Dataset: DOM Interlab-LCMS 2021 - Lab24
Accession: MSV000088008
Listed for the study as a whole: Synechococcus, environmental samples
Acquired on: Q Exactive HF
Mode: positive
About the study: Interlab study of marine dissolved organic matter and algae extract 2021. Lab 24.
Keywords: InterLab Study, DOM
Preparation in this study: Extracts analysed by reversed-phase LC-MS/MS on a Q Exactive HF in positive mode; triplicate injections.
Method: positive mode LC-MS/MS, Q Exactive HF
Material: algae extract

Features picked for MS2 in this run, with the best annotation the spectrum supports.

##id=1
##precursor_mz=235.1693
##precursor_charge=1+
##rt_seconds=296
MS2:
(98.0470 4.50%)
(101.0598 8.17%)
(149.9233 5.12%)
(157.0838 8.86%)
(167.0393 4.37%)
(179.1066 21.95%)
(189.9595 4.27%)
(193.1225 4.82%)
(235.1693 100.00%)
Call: Fragment formulas: 193.1225 C12H17O2+, 179.1066 C11H15O2+, 101.0598 C5H9O2+. Ion formula C15H23O2+; adduct and structure open.

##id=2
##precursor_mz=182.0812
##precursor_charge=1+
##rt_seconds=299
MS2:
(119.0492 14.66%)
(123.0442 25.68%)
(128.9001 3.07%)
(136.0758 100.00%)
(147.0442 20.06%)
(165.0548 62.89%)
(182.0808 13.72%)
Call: Fragments: 165.0548 C9H9O3+, 147.0442 C9H7O2+, 136.0758 C8H10NO+, 123.0442 C7H7O2+, 119.0492 C8H7O+. [M+H]+ of Tyrosine (C9H11NO3); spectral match. NC(Cc1ccc(O)cc1)C(=O)O Regioisomers cannot be ruled out by MS2.

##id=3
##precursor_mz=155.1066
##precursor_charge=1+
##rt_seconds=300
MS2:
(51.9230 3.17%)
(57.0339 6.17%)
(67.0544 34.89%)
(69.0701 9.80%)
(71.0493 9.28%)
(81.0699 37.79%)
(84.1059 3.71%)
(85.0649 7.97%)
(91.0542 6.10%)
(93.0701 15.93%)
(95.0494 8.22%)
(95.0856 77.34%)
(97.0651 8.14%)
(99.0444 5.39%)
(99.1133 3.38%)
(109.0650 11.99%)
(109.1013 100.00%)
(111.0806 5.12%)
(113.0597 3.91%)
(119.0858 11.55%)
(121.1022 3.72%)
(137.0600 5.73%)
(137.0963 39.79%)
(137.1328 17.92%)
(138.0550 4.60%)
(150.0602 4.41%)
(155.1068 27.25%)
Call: Peaks explained: 109.1013 C8H13+, 95.0856 C7H11+. Likely formula C9H14O2 ([M+H]+, ion C9H15O2+).
Candidates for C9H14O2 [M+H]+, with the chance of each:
5-pent-1-enyloxolan-2-one, CCCC=CC1CCC(=O)O1 (0.18)
none of these (0.82)

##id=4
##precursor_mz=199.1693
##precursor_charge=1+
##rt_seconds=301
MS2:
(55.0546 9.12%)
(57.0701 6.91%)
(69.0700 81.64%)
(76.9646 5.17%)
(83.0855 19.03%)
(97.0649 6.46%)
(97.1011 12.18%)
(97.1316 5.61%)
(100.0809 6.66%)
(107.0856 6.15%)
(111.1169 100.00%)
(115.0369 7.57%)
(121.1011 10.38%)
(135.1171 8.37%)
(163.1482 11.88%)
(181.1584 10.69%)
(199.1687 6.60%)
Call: Fragment formulas: 111.1169 C8H15+, 83.0855 C6H11+, 69.0700 C5H9+. Ion formula C12H23O2+; adduct and structure open.

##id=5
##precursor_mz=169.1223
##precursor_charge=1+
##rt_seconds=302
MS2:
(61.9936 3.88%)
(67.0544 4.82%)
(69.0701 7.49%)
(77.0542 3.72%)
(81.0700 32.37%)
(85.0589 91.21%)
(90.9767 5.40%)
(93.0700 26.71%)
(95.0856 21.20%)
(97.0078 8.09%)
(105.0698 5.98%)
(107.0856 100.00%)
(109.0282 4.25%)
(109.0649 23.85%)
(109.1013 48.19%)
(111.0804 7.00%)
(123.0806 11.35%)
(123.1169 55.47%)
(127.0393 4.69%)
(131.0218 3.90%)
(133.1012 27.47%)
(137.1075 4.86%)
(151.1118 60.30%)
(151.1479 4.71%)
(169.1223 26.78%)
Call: Fragments: 151.1118 C10H15O+, 133.1012 C10H13+, 123.1169 C9H15+, 109.1013 C8H13+, 107.0856 C8H11+, 81.0700 C6H9+. Likely formula C10H16O2 ([M+H]+, ion C10H17O2+).

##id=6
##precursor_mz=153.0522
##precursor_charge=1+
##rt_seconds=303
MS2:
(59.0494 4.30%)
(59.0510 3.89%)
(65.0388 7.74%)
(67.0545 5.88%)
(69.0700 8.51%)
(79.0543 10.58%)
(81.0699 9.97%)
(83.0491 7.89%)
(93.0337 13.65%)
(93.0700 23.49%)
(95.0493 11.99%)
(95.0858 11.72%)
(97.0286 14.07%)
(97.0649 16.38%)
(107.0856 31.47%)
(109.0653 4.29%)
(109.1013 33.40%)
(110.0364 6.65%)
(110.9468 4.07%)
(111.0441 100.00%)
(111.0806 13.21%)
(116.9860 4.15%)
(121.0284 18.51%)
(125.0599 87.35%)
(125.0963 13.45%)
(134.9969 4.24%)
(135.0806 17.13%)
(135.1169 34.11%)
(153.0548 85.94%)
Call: Assigned ions: 125.0599 C7H9O2+, 111.0441 C6H7O2+. Ion formula C8H9O3+; adduct and structure open.

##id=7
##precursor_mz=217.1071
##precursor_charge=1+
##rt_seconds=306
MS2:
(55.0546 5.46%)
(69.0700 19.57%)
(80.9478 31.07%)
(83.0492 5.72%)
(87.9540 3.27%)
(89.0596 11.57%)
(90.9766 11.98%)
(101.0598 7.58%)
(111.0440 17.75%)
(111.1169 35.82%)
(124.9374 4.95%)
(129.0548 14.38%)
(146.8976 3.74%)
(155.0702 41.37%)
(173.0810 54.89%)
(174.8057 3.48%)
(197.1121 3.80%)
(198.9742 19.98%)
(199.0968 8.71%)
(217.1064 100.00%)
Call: Fragment formulas: 173.0810 C8H13O4+, 155.0702 C8H11O3+, 111.1169 C8H15+, 69.0700 C5H9+. Likely formula C10H16O5 ([M+H]+, ion C10H17O5+).
Candidates, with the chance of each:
Lactone G (AA-DEG), O=C1CCCCC(=O)OCCOCCO1 as [M+H]+ (0.48)
bis(2-hydroxyethyl) hexanedioate, O=C(CCCCC(=O)OCCO)OCCO as [M+H-H2O]+ (0.08)
none of these (0.44)

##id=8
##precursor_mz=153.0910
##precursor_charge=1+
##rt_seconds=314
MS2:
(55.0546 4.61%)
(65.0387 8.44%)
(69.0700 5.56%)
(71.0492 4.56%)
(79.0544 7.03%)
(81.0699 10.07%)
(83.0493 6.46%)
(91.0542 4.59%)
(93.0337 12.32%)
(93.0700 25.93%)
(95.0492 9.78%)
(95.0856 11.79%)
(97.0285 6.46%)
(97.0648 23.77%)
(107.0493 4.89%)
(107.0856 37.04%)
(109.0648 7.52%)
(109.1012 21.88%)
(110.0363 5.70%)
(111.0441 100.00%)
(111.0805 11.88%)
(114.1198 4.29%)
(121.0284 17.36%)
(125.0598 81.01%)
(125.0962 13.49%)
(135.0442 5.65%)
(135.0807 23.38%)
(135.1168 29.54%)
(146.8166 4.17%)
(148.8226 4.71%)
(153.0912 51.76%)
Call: Ion formula C9H13O2+; adduct and structure open.

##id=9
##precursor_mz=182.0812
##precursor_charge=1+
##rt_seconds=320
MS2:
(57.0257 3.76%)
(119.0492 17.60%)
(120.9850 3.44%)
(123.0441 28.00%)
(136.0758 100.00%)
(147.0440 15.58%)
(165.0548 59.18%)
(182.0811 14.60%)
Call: Assigned ions: 165.0548 C9H9O3+, 147.0440 C9H7O2+, 136.0758 C8H10NO+, 123.0441 C7H7O2+, 119.0492 C8H7O+. Tyrosine, C9H11NO3, [M+H]+, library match (level 2). SMILES NC(Cc1ccc(O)cc1)C(=O)O Isomers are not excluded.

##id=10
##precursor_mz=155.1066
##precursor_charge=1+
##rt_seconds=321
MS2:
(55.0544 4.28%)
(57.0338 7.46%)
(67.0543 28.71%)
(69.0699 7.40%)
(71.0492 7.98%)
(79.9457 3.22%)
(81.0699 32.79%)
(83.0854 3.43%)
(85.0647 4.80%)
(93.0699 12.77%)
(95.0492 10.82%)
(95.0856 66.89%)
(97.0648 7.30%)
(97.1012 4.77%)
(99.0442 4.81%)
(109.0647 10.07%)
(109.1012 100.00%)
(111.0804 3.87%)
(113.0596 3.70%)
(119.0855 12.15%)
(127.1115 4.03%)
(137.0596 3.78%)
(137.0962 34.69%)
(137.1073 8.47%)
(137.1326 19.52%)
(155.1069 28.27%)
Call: Fragments: 137.0962 C9H13O+, 109.1012 C8H13+, 95.0856 C7H11+. Likely formula C9H14O2 ([M+H]+, ion C9H15O2+).
Candidates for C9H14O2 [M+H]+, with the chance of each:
5-pent-1-enyloxolan-2-one, CCCC=CC1CCC(=O)O1 (0.18)
none of these (0.82)

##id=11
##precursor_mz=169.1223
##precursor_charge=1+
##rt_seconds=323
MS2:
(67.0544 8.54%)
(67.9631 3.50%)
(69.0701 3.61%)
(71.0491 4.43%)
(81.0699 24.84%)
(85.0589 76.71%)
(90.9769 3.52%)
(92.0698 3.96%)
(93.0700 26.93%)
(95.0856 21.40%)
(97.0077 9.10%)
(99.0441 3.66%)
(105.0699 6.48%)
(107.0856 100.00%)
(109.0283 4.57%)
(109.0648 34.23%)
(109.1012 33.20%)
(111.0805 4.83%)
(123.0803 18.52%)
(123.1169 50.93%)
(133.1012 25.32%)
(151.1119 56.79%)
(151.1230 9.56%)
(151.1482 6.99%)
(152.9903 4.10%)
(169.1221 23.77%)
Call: Peaks explained: 151.1119 C10H15O+, 107.0856 C8H11+. Likely formula C10H16O2 ([M+H]+, ion C10H17O2+).

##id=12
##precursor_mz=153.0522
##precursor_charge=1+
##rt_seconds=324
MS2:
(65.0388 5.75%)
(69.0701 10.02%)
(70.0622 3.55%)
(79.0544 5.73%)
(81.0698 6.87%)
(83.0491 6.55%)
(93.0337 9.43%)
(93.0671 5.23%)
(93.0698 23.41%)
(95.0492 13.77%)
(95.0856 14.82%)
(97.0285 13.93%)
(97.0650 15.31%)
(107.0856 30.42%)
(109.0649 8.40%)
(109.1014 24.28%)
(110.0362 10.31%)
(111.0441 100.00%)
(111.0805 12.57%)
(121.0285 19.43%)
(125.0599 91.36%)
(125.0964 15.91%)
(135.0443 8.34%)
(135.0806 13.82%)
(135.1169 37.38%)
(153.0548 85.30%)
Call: Fragment formulas: 125.0599 C7H9O2+, 121.0285 C7H5O2+, 111.0441 C6H7O2+. Ion formula C8H9O3+; adduct and structure open.
